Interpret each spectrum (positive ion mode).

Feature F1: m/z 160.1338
(160.1338,100) (C8H18NO2+ (precursor));
(115.0250,11);
(102.0552,35) (C4H8NO2+ (loss of C4H10));
(101.0602,65) (C5H9O2+ (loss of C3H9N));
(97.0151,12);
(88.0757,26) (C4H10NO+ (loss of C4H8O));
(86.0958,13) (C5H12N+ (loss of C3H6O2));
(84.0804,11) (C5H10N+ (loss of C3H8O2));
(84.0449,11) (C4H6NO+ (loss of C4H12O));
(83.0494,45) (C5H7O+ (loss of C3H11NO))
Interpretation: The ion is C8H18NO2+. Observed at 0.3 min.

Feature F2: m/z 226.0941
(153.0417,11) (C5H5N4O2+ (loss of C3H7NO));
(152.0573,100) (C5H6N5O+ protonated guanine);
(137.1077,2);
(136.0780,1);
(136.0306,2);
(135.0307,54) (C5H3N4O+ (loss of C3H9NO2));
(134.0454,2);
(112.0499,2);
(110.0353,11) (C4H4N3O+);
(109.0509,3) (C4H5N4+)
Interpretation: Level 2: Acyclovir | C8H11N5O3 | [M+H]+ | Nc1nc2c(ncn2COCCO)c(=O)[nH]1 Stereochemistry is not determined. Observed at 0.3 min.

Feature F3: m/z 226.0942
(153.0417,10) (C5H5N4O2+ (loss of C3H7NO));
(152.0573,100) (C5H6N5O+ protonated guanine);
(136.0329,3);
(135.0306,53) (C5H3N4O+ (loss of C3H9NO2));
(134.0466,2) (C5H4N5+ (loss of C3H8O3));
(122.0353,1) (C5H4N3O+);
(110.0352,12) (C4H4N3O+);
(109.0510,2) (C4H5N4+)
Interpretation: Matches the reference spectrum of Acyclovir. Formula C8H11N5O3, ion [M+H]+, structure Nc1nc2c(ncn2COCCO)c(=O)[nH]1. Observed at 0.3 min.

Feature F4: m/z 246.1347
(228.1238,9) (C11H18NO4+ (loss of H2O));
(200.1290,100) (C10H18NO3+ (loss of CH2O2));
(182.1187,35) (C10H16NO2+ (loss of CH2O2 + H2O));
(131.0579,32);
(128.1079,13) (C7H14NO+);
(126.0540,9);
(114.0542,8);
(87.0325,31);
(86.0971,8) (C5H12N+);
(84.0451,9) (C4H6NO+)
Interpretation: The ion is C11H20NO5+. Observed at 0.4 min.
Structure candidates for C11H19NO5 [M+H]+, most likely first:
  CC(C)CC(C(=O)O)N1CC(O)CC1C(=O)O, p=0.12
  not listed, p=0.88

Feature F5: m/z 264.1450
(246.1341,9) (C11H20NO5+ (loss of H2O));
(228.1237,20) (C11H18NO4+ (loss of 2 H2O));
(201.1313,9);
(200.1286,100) (C10H18NO3+ (loss of CH2O2 + H2O));
(182.1181,27) (C10H16NO2+ (loss of CH6O4));
(131.0583,25);
(128.1075,12) (C7H14NO+);
(98.0969,7) (C6H12N+);
(87.0321,15);
(86.0969,8) (C5H12N+)
Interpretation: C11H22NO6+; most likely C11H21NO6 as [M+H]+. No structure assigned. Class: Carboxylic acids and derivatives. Observed at 0.4 min.
Structure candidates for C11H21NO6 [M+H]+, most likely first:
  CC(C)CC(NCC(=O)C(O)C(O)CO)C(=O)O, p=0.19
  CC(C)CC(NCC1(O)OCC(O)C1O)C(=O)O (in silico), p=0.16
  not listed, p=0.65

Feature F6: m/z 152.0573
(152.0574,18) (C5H6N5O+ (precursor));
(136.0340,6);
(136.0148,6);
(135.0304,100) (C5H3N4O+ (loss of NH3));
(121.0657,11);
(110.0348,33) (C4H4N3O+ (loss of CH2N2));
(107.0363,9) (C4H3N4+ (loss of CH3NO));
(103.0543,6);
(82.0405,4);
(80.0254,5) (C3H2N3+ (loss of C2H4N2O))
Interpretation: The ion is C5H6N5O+. Possibly formed in the source. Observed at 0.4 min.

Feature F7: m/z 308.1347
(290.1231,11) (C12H20NO7+ (loss of H2O));
(272.1140,20) (C12H18NO6+ (loss of 2 H2O));
(262.1297,13) (C11H20NO6+ (loss of CH2O2));
(244.1184,100) (C11H18NO5+ (loss of CH2O2 + H2O));
(226.1082,25) (C11H16NO4+ (loss of CH6O4));
(210.1127,26) (C11H16NO3+ (loss of CH6O5));
(164.1076,31) (C10H14NO+);
(152.0356,7) (C7H6NO3+);
(128.1075,17) (C7H14NO+);
(86.0967,10) (C5H12N+)
Interpretation: C12H22NO8+; most likely C12H21NO8 as [M+H]+. No structure assigned. Observed at 0.4 min.
Structure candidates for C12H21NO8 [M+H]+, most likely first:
  CC(C)CC(NC(=O)C1OC(O)C(O)C(O)C1O)C(=O)O (in silico), p=0.17
  CC(C)CC(NC(=O)C(O)C(O)C(O)C(O)C=O)C(=O)O (in silico), p=0.04
  not listed, p=0.79

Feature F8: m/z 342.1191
(306.0972,87) (C15H16NO6+ (loss of 2 H2O));
(278.1034,100) (C14H16NO5+ (loss of CH2O2 + H2O));
(244.0976,87) (C14H14NO3+ (loss of CH6O5));
(198.0914,75) (C13H12NO+);
(171.0809,41) (C12H11O+);
(162.0919,32) (C10H12NO+);
(152.0576,36);
(130.0653,54) (C9H8N+);
(120.0816,79) (C8H10N+);
(91.0548,35) (C7H7+)
Interpretation: C15H20NO8+; most likely C15H19NO8 as [M+H]+. No structure assigned. Class: Carboxylic acids and derivatives. Observed at 0.4 min.
Structure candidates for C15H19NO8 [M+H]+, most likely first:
  O=C(O)C(Cc1ccccc1)NCC(=O)C(O)C(O)C(O)C(=O)O, p=0.13
  O=C(O)C(Cc1ccccc1)NC(=O)C1OC(O)C(O)C(O)C1O (in silico), p=0.11
  not listed, p=0.76

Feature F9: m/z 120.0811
(120.0822,20) (C8H10N+ (precursor));
(118.0672,11);
(105.0439,13);
(104.0593,14);
(103.0545,100) (C8H7+ (loss of NH3));
(102.0472,14) (C8H6+•);
(95.0497,7);
(91.0544,40) (C7H7+ (loss of CH3N));
(78.0429,6);
(77.0396,43) (C6H5+ (loss of C2H5N))
Interpretation: The ion is C8H10N+. Observed at 0.4 min.

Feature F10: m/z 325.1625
(292.1172,7);
(264.1232,16);
(156.1026,5) (C8H14NO2+);
(153.0580,7);
(152.0574,100) (C5H6N5O+);
(146.1180,9) (C7H16NO2+);
(135.0303,11) (C5H3N4O+);
(132.0813,17);
(120.0812,14);
(84.0818,5) (C5H10N+)
Interpretation: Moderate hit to Valacyclovir, O(CCOCn1cnc2c(O)nc(=N)[nH]c21)C(=O)C(N)C(C)C; C13H20N6O4 as [M+H]+. The formula is firmer than the structure. Observed at 0.5 min.

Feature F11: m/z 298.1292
(262.1076,36) (C14H16NO4+ (loss of 2 H2O));
(234.1129,100) (C13H16NO3+ (loss of CH2O2 + H2O));
(216.1024,23) (C13H14NO2+ (loss of CH6O4));
(156.0810,21) (C11H10N+);
(144.0806,22) (C10H10N+);
(132.0811,47) (C9H10N+);
(131.0571,28);
(130.0660,23) (C9H8N+);
(120.0810,47) (C8H10N+);
(87.0317,17)
Interpretation: C14H20NO6+; most likely C14H19NO6 as [M+H]+. No structure assigned. Class: Carboxylic acids and derivatives. Observed at 0.5 min.
Structure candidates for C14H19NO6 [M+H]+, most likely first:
  O=C(O)C(Cc1ccccc1)NCC1(O)OCC(O)C1O, p=0.28
  O=CC(NC(Cc1ccccc1)C(=O)O)C(O)C(O)CO (in silico), p=0.05
  O=C(O)C(Cc1ccccc1)N=CC(O)C(O)C(O)CO (in silico), p=0.03
  not listed, p=0.64

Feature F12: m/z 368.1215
(253.0743,12);
(252.0735,100) (C9H10N5O4+);
(234.0640,30) (C9H8N5O3+);
(206.0683,9) (C8H8N5O2+);
(192.0523,31) (C7H6N5O2+);
(188.0594,32) (C10H8N2O2+•);
(178.1375,9);
(162.0781,40) (C7H8N5+);
(136.0625,29) (C5H6N5+);
(110.0738,6)
Interpretation: C14H18N5O7+; most likely C14H17N5O7 as [M+H]+. No structure assigned. Class: Purine nucleosides. Observed at 0.7 min.
Structure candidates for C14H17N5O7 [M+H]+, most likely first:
  O=C(O)CC(Nc1ncnc2c1ncn2C1CC(O)C(CO)O1)C(=O)O (in silico), p=0.21
  not listed, p=0.79

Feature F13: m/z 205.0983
(188.0716,19) (C11H10NO2+ (loss of NH3));
(170.0613,24) (C11H8NO+ (loss of H2O + NH3));
(159.0925,16) (C10H11N2+ tryptophan immonium);
(146.0604,100) (C9H8NO+ (loss of C2H5NO));
(144.0812,44) (C10H10N+ (loss of CH3NO2));
(143.0733,44) (C10H9N+•);
(142.0653,23) (C10H8N+ (loss of CH5NO2));
(132.0812,27) (C9H10N+ (loss of C2H3NO2));
(118.0654,91) (C8H8N+ (loss of C3H5NO2));
(115.0548,19) (C9H7+ (loss of C2H6N2O2))
Interpretation: Putatively Tryptophan (C11H12N2O2, [M+H]+): O=C(O)C(N)Cc1c[nH]c2ccccc12. Observed at 0.8 min.

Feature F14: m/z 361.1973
(325.1768,18) (C16H25N2O5+ (loss of 2 H2O));
(307.1658,15) (C16H23N2O4+ (loss of 3 H2O));
(218.1385,16) (C10H20NO4+);
(201.1310,11);
(200.1290,100) (C10H18NO3+);
(182.1177,20) (C10H16NO2+);
(168.1021,11) (C9H14NO2+);
(164.1099,14);
(152.1078,10) (C9H14NO+);
(86.0974,12) (C5H12N+)
Interpretation: The ion is C16H29N2O7+. Class: Carboxylic acids and derivatives. Observed at 1.2 min.

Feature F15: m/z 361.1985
(309.1835,10);
(307.1660,21) (C16H23N2O4+ (loss of 3 H2O));
(218.1418,14) (C13H18N2O+•);
(201.1322,10);
(200.1291,100) (C10H18NO3+);
(182.1166,12);
(166.1205,9);
(164.1082,20) (C10H14NO+);
(98.0968,9) (C6H12N+);
(86.0979,24)
Interpretation: The ion is C16H29N2O7+. Observed at 1.2 min.

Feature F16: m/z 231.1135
(168.0816,25) (C12H10N+ (loss of CH5NO2));
(159.0984,9);
(158.0967,100) (C11H12N+ (loss of C2H3NO2));
(157.0901,8);
(156.0819,7) (C11H10N+ (loss of C2H5NO2));
(154.0658,16) (C11H8N+ (loss of C2H7NO2));
(146.0616,7);
(144.0773,6);
(143.0725,41) (C10H9N+•);
(130.0656,13) (C9H8N+ indolylmethyl (quinolinium))
Interpretation: Level 2: Tetrahydroharman-3-carboxylic acid | C13H14N2O2 | [M+H]+ | CC1NC(C(=O)O)Cc2c1[nH]c1ccccc21. Class: Harmala alkaloids. Observed at 1.6 min.

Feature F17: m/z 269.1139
(205.0973,24) (C11H13N2O2+ (loss of CH2O2 + H2O));
(179.0924,11);
(178.0869,88) (C10H12NO2+ (loss of C2H5NO3));
(161.1066,12);
(160.0749,9);
(147.0863,4);
(135.1031,7);
(134.0965,100) (C9H12N+);
(119.0738,6);
(106.0635,6)
Interpretation: C12H17N2O5+; most likely C12H16N2O5 as [M+H]+. No structure assigned. Class: Carboxylic acids and derivatives. Observed at 1.7 min.
Structure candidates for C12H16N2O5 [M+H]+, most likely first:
  NC(CCCCn1c(C=O)ccc1C(=O)O)C(=O)O (in silico), p=0.19
  not listed, p=0.81

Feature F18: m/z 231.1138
(229.0868,10);
(168.0826,32);
(159.0999,16);
(158.0968,100) (C11H12N+ (loss of C2H3NO2));
(157.0892,24) (C11H11N+•);
(154.0669,15);
(146.0602,19) (C9H8NO+ (loss of C4H7NO));
(144.0789,11);
(143.0730,54) (C10H9N+•);
(130.0657,15) (C9H8N+ indolylmethyl (quinolinium))
Interpretation: Tetrahydroharman-3-carboxylic acid, C13H14N2O2, [M+H]+, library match (level 2). SMILES CC1NC(C(=O)O)Cc2c1[nH]c1ccccc21. Observed at 2.2 min.

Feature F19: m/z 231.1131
(169.0856,13);
(168.0812,31) (C12H10N+ (loss of CH5NO2));
(158.0967,100) (C11H12N+ (loss of C2H3NO2));
(157.0888,16) (C11H11N+•);
(156.0805,10) (C11H10N+ (loss of C2H5NO2));
(154.0652,17) (C11H8N+ (loss of C2H7NO2));
(146.0610,16) (C9H8NO+ (loss of C4H7NO));
(144.0805,12) (C10H10N+ (loss of C3H5NO2));
(143.0729,45) (C10H9N+•);
(130.0656,28) (C9H8N+ indolylmethyl (quinolinium))
Interpretation: [M+H]+ of Tetrahydroharman-3-carboxylic acid (C13H14N2O2); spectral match. CC1NC(C(=O)O)Cc2c1[nH]c1ccccc21. Compound class: Alkaloids and derivatives > Harmala alkaloids. Observed at 2.3 min.

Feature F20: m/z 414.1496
(414.1483,24) (C21H24N3O4S+ (precursor));
(296.0937,5);
(295.0904,22) (C17H15N2OS+);
(271.0728,5) (C14H11N2O4+);
(270.0778,19);
(269.0750,100) (C15H13N2OS+);
(237.1025,10) (C15H13N2O+);
(236.0953,7) (C9H18NO4S+);
(226.0329,14) (C13H8NOS+);
(172.0971,10) (C8H14NO3+)
Interpretation: C21H24N3O4S+; most likely C21H23N3O4S as [M+H]+. No structure assigned. Class: Benzothiazepines. Observed at 2.6 min.
Structure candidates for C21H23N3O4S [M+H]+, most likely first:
  O=C(O)COCCN1CCN(C2=Nc3ccc(O)cc3Sc3ccccc32)CC1 (in silico), p=0.17
  not listed, p=0.83

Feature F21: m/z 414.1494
(414.1478,16) (C21H24N3O4S+ (precursor));
(367.1856,5);
(366.1822,20) (C21H24N3O3+ (loss of OS));
(270.0802,2);
(269.0756,9) (C15H13N2OS+);
(248.1278,3);
(247.1229,14) (C17H15N2+);
(222.1112,17);
(221.1078,100) (C15H13N2+);
(172.0978,4)
Interpretation: C21H24N3O4S+; most likely C21H23N3O4S as [M+H]+. No structure assigned. Class: Benzothiazepines. Observed at 3.5 min.
Structure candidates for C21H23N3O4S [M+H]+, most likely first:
  O=C(O)COCCN1CCN(C2=Nc3ccccc3S(=O)c3ccccc32)CC1 (in silico), p=0.20
  not listed, p=0.80

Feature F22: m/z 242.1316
(170.0553,20);
(169.0620,8);
(168.0582,100) (C9H11ClN+ (loss of C4H10O));
(166.0423,9);
(153.0306,9);
(151.0322,12);
(131.0729,10);
(130.0639,4);
(116.0619,21) (C9H8+•);
(115.0548,14) (C9H7+)
Interpretation: Best structure, with high confidence: threo-Dihydrobupropion, CC(NC(C)(C)C)C(O)c1cccc(Cl)c1 (C13H20ClNO, [M+H]+). Class: Benzene and substituted derivatives. Observed at 3.5 min.
Structure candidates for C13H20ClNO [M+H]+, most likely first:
  threo-Dihydrobupropion, CC(NC(C)(C)C)C(O)c1cccc(Cl)c1, p=0.91
  not listed, p=0.09

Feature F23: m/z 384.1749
(384.1743,13) (C21H26N3O2S+ (precursor));
(280.0985,7);
(279.0961,29) (C17H15N2S+);
(254.0824,18);
(253.0799,100) (C15H13N2S+);
(247.1232,8) (C17H15N2+);
(222.1109,7);
(221.1079,34) (C15H13N2+);
(210.0382,15) (C13H8NS+);
(158.1178,8) (C8H16NO2+)
Interpretation: Putatively Quetiapine (C21H25N3O2S, [M+H]+): OCCOCCN1CCN(C2=Nc3ccccc3Sc3ccccc32)CC1 A positional isomer or stereoisomer could give the same spectrum. Observed at 3.9 min.

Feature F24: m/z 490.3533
(490.3524,41) (C29H48NO5+ (precursor));
(472.3420,14) (C29H46NO4+ (loss of H2O));
(431.3354,31);
(430.3321,100) (C27H44NO3+ (loss of C2H4O2));
(412.3211,32) (C27H42NO2+ (loss of C2H6O3));
(383.2951,30) (C26H39O2+);
(274.2258,12);
(273.2220,50) (C19H29O+);
(255.2115,17) (C19H27+);
(161.1332,18) (C12H17+)
Interpretation: C29H48NO5+; most likely C29H47NO5 as [M+H]+. No structure assigned. Class: Steroids and steroid derivatives. Observed at 4.7 min.
Structure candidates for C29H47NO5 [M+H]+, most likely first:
  CC(=O)OC1CC(CO)CNC12OC1CC3C4CCC5CC(O)CCC5(C)C4CCC3(C)C1C2C (in silico), p=0.15
  CC(=O)OC1CCC2(C)C(CCC3C2CCC2(C)C3CC3OC4(NCC(CO)CC4O)C(C)C32)C1 (in silico), p=0.03
  not listed, p=0.82

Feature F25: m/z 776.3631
(776.3629,7) (C40H54N7O5S2+ (precursor));
(608.2770,11);
(607.2780,42);
(606.2752,100);
(562.2851,12);
(545.2596,16);
(491.2665,11);
(448.2605,11);
(446.2451,8);
(98.0064,12) (C4H4NS+)
Interpretation: Best structure, with high confidence: Cobicistat, CC(C)c1nc(CN(C)C(=O)NC(CCN2CCOCC2)C(=O)NC(CCC(Cc2ccccc2)NC(=O)OCc2cncs2)Cc2ccccc2)cs1 (C40H53N7O5S2, [M+H]+). Class: Carboxylic acids and derivatives. Observed at 5.2 min.
Structure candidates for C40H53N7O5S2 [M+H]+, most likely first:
  Cobicistat, CC(C)c1nc(CN(C)C(=O)NC(CCN2CCOCC2)C(=O)NC(CCC(Cc2ccccc2)NC(=O)OCc2cncs2)Cc2ccccc2)cs1, p=0.93
  not listed, p=0.07

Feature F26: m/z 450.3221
(415.3013,39);
(414.3024,100) (C26H40NO3+ (loss of 2 H2O));
(340.2722,19);
(339.2684,61) (C24H35O+);
(321.2594,44) (C24H33+);
(215.1801,44) (C16H23+);
(201.1647,43) (C15H21+);
(175.1487,21) (C13H19+);
(158.0815,47) (C7H12NO3+);
(147.1184,19)
Interpretation: Level 3: C26H43NO5 | [M+H]+ | Glycoursodeoxycholic acid or isomer | CC(CCC(=O)NCC(=O)O)C1CCC2C3C(O)CC4CC(O)CCC4(C)C3CCC12C Ambiguous: glycodeoxycholic acid (CC(CCC(=O)NCC(=O)O)C1CCC2C3CCC4CC(O)CCC4(C)C3CC(O)C12C) fits too. Belongs to Steroids and steroid derivatives. Observed at 5.3 min.

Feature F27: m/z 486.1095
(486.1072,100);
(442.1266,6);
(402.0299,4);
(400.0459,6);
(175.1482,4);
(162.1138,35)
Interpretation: Level 4: C20H18FN7O5P+. Observed at 5.4 min.

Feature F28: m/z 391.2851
(355.2634,100) (C24H35O2+ (loss of 2 H2O));
(337.2529,55) (C24H33O+ (loss of 3 H2O));
(327.2690,76) (C23H35O+ (loss of CH2O2 + H2O));
(309.2579,73) (C23H33+ (loss of CH6O4));
(215.1801,63) (C16H23+);
(201.1643,38) (C15H21+);
(199.1485,46) (C15H19+);
(161.1330,71) (C12H17+);
(159.1177,38) (C12H15+);
(147.1172,61) (C11H15+)
Interpretation: C24H38O4, seen as [M+H]+. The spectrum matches 12-Ketolithocholic acid, CC(CCC(=O)O)C1CCC2C3CCC4CC(O)CCC4(C)C3CC(=O)C12C (MSI level 2). Compound class: Lipids and lipid-like molecules / Steroids and steroid derivatives. Observed at 5.4 min.

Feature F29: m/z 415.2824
(415.2846,100) (C24H40NaO4+ (precursor));
(413.2654,10);
(358.2812,14);
(357.2802,65) (C24H37O2+ (loss of H3NaO2));
(261.1862,7) (C17H25O2+);
(175.1486,9) (C13H19+);
(147.1156,13);
(135.1174,16) (C10H15+);
(133.1019,11) (C10H13+);
(107.0869,7)
Interpretation: Level 3: C24H40O4 | [M+Na]+ | ChenoDeoxyCholic acid or isomer | CC(CCC(=O)O)C1CCC2C3C(O)CC4CC(O)CCC4(C)C3CCC12C Alternative with the same formula: Isodeoxycholic acid (CC(CCC(=O)O)C1CCC2C3C(O)CC4CCCCC4(C)C3CC(O)C12C). Observed at 5.5 min.

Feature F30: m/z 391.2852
(355.2639,48) (C24H35O2+ (loss of 2 H2O));
(337.2520,21) (C24H33O+ (loss of 3 H2O));
(310.2621,25);
(309.2579,100) (C23H33+ (loss of CH6O4));
(215.1802,23) (C16H23+);
(213.1646,20) (C16H21+);
(201.1638,21) (C15H21+);
(199.1488,28) (C15H19+);
(149.1331,25) (C11H17+);
(145.1020,69) (C11H13+)
Interpretation: C24H38O4, seen as [M+H]+. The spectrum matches 12-Ketolithocholic acid, CC(CCC(=O)O)C1CCC2C3CCC4CC(O)CCC4(C)C3CC(=O)C12C (MSI level 2). No standard was run, so an isomer is possible. Class: Lipids and lipid-like molecules / Steroids and steroid derivatives. Observed at 5.6 min.

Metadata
Species: Homo sapiens
Mass spectrometer: maXis
Study design: Fecal samples from people with HIV who use opioids and methamphetamine were profiled by untargeted metabolomics. Each sample was run with and without a buffer, alongside blanks and standard mixes. The design mainly compares the two preparations.
Preparation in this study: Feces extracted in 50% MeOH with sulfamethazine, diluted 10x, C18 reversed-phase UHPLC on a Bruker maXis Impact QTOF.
This injection: method: C18 RP-UHPLC, Bruker maXis Impact; material: feces; extract: 50% methanol; treatment: no buffer; clinical group: HIV infection with opioid and methamphetamine addiction
Data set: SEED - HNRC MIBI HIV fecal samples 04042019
